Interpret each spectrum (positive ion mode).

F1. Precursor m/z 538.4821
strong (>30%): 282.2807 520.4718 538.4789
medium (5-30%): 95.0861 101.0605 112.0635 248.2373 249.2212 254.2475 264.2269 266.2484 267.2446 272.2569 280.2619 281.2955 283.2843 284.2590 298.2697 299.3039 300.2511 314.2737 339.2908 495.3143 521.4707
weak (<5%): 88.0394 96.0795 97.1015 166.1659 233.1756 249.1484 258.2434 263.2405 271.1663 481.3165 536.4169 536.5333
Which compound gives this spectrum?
Peaks explained: 520.4718 C33H62NO3+, 282.2807 C18H36NO+. Composition C33H64NO4+; not identified further. Retention 8.4 min.

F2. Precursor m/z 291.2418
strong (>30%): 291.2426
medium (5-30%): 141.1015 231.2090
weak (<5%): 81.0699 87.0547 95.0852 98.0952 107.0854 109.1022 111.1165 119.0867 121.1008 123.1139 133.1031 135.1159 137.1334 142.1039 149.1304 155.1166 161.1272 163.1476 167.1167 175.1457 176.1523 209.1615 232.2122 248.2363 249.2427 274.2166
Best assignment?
Main product ions: 248.2363 C17H30N+, 231.2090 C17H27+, 141.1015 C7H13N2O+, 107.0854 C8H11+, 98.0952 C6H12N+, 95.0852 C7H11+. Composition C18H31N2O+; not identified further. Retention 5.7 min.

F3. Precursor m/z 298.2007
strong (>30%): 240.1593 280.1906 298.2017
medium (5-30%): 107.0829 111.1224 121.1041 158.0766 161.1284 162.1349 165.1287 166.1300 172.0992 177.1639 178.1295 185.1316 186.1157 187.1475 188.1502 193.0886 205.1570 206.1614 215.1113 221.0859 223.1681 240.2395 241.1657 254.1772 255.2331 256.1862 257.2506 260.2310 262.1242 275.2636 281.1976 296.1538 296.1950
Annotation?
Peaks explained: 280.1906 C16H26NO3+, 240.1593 C13H22NO3+, 205.1570 C14H21O+, 187.1475 C14H19+. Composition C16H28NO4+; not identified further. Retention 3.1 min.
Structure candidates for C16H27NO4 [M+H]+, most likely first: penicillenol A2, CCCCCCC(C)C(O)=C1C(=O)C(C(C)O)N(C)C1=O (18%) | something else (82%)

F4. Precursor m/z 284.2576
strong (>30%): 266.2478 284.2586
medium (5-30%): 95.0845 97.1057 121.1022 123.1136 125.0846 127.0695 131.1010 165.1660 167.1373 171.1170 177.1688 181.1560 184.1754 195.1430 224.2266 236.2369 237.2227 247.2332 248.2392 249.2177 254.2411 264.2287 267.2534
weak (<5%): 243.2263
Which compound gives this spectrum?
Peaks explained: 266.2478 C17H32NO+, 95.0845 C7H11+. Composition C17H34NO2+; not identified further. Retention 4.6 min.

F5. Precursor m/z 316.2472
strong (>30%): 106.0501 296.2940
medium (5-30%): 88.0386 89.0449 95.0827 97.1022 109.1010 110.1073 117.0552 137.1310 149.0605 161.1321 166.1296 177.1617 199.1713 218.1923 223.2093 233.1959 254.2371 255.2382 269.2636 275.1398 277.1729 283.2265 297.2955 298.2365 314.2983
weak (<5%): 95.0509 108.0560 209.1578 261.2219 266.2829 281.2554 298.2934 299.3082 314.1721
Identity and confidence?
Fragment formulas: 298.2365 C17H32NO3+, 149.0605 C9H9O2+, 137.1310 C10H17+, 117.0552 C5H9O3+, 106.0501 C3H8NO3+, 88.0386 C3H6NO2+. Composition C17H34NO4+; not identified further. Class: Carboxylic acids and derivatives. Retention 5.8 min.

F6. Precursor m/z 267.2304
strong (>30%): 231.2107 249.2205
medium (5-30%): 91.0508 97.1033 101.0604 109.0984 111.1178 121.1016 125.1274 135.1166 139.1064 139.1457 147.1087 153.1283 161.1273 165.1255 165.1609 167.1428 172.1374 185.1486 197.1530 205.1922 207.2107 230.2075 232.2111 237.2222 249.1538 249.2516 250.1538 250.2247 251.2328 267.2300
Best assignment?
Fragment formulas: 249.2205 C17H29O+, 231.2107 C17H27+. Composition C17H31O2+; not identified further. Retention 7.1 min.

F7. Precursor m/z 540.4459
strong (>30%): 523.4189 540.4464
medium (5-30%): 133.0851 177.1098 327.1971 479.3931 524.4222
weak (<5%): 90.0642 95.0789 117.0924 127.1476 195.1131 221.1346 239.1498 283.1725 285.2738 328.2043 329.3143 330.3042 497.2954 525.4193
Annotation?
Composition C28H62NO8+; not identified further. Another ion of the same compound would help confirm this. Retention 7.4 min.

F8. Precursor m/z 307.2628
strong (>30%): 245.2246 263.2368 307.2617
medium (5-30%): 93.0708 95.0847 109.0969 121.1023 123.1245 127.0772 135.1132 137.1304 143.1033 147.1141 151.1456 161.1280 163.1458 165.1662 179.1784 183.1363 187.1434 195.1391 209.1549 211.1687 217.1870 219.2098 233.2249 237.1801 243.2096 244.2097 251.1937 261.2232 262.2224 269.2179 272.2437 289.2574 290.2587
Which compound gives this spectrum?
Assigned ions: 263.2368 C18H31O+, 245.2246 C18H29+. Composition C20H35O2+; not identified further. Retention 7.4 min.

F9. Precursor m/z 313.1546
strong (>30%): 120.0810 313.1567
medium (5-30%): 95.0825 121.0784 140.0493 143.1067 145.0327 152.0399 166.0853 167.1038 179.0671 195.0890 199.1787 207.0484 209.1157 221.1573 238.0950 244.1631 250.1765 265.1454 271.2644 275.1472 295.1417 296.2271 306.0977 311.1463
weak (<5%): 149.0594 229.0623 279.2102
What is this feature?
Peaks explained: 166.0853 C9H12NO2+, 140.0493 C10H6N+, 120.0810 C8H10N+. Ion C18H21N2O3+, likely [M+H]+ of C18H20N2O3; structure open. Class: Carboxylic acids and derivatives. Retention 2.8 min.
Structure candidates for C18H20N2O3 [M+H]+, most likely first: Phe-Phe, NC(Cc1ccccc1)C(=O)NC(Cc1ccccc1)C(=O)O (34%) | Cc1ccc(NC(=O)NC(Cc2ccccc2)C(=O)O)cc1C (7%) | 3-phenyl-2-(2-phenylethylcarbamoylamino)propanoic acid, O=C(NCCc1ccccc1)NC(Cc1ccccc1)C(=O)O (3%) | something else (56%)

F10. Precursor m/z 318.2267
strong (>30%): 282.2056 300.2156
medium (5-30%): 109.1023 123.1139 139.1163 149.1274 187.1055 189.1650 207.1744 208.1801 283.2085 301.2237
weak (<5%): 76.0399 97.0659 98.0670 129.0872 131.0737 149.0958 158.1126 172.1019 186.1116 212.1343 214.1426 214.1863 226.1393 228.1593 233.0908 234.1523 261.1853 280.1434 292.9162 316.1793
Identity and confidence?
Fragments: 300.2156 C16H30NO4+, 282.2056 C16H28NO3+, 207.1744 C14H23O+. Ion C16H32NO5+, likely [M+H]+ of C16H31NO5; structure open. Class: Carboxylic acids and derivatives. Retention 3.3 min.

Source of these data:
Sample origin: Homo sapiens
Mass spectrometer: maXis
Study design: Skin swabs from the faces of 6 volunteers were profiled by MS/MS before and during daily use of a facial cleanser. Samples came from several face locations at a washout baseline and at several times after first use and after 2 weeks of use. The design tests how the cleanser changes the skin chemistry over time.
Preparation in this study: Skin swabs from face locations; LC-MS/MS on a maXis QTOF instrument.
Time: day 14, 4 hours after use
Material: facial skin swab
Treatment: Colgate facial cleanser
Study: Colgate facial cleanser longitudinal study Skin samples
